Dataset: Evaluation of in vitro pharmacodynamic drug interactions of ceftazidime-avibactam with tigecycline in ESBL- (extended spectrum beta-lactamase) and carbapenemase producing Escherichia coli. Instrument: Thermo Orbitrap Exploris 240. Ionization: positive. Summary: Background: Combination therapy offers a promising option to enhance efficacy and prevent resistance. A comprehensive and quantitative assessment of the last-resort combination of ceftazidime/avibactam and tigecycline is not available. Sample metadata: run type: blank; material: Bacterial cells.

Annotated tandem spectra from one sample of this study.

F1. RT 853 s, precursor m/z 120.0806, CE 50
major, 33-100% | 103.054 [C8H7+ (NH3 lost)] 120.081 [precursor]
moderate, 8-33% | 56.049 [C3H6N+ (C5H4 lost)] 74.060 93.070 [C7H9+ (HCN lost)]
minor, 0-8% | 54.003 59.989 65.022 91.054 [C7H7+ (CH3N lost)]
Annotation: Composition C8H10N+; not identified further. Possibly formed in the source. Estimated probability 1.00.

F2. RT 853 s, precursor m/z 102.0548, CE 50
major, 33-100% | 56.049 [C3H6N+ (CH2O2 lost)] 60.081
moderate, 8-33% | 60.013
Annotation: Composition C4H8NO2+; not identified further. Likely class: Carboxylic acids and derivatives. Possibly formed in the source. Estimated probability 0.99.

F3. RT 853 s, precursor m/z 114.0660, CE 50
major, 33-100% | 43.038 44.049 [C2H6N+ (C2H2N2O lost)] 114.067 [precursor]
Annotation: Composition C4H8N3O+; not identified further. Estimated probability 0.99.
Candidates for C4H7N3O [M+H]+, with the chance of each: Creatinine, CN1CC(=O)NC1=N, p=0.13 | something else, p=0.87

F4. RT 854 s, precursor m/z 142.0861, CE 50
major, 33-100% | 70.065 [C4H8N+ (C3H4O2 lost)] 96.081 [C6H10N+ (CH2O2 lost)] 142.086 [precursor]
moderate, 8-33% | 52.067
Annotation: Composition C7H12NO2+; not identified further. Estimated probability 0.99.

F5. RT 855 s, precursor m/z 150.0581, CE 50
major, 33-100% | 56.049 [C3H6N+ (C2H6O2S lost)] 61.011 [C2H5S+ (C3H7NO2 lost)]
moderate, 8-33% | 68.940 104.053 [C4H10NS+ (CH2O2 lost)] 133.032 [C5H9O2S+ (NH3 lost)]
Annotation: Likely formula C5H11NO2S ([M+H]+, ion C5H12NO2S+). Estimated probability 0.76.
Candidates for C5H11NO2S [M+H]+, with the chance of each: Methionine, CSCCC(N)C(=O)O, p=0.32 | something else, p=0.68
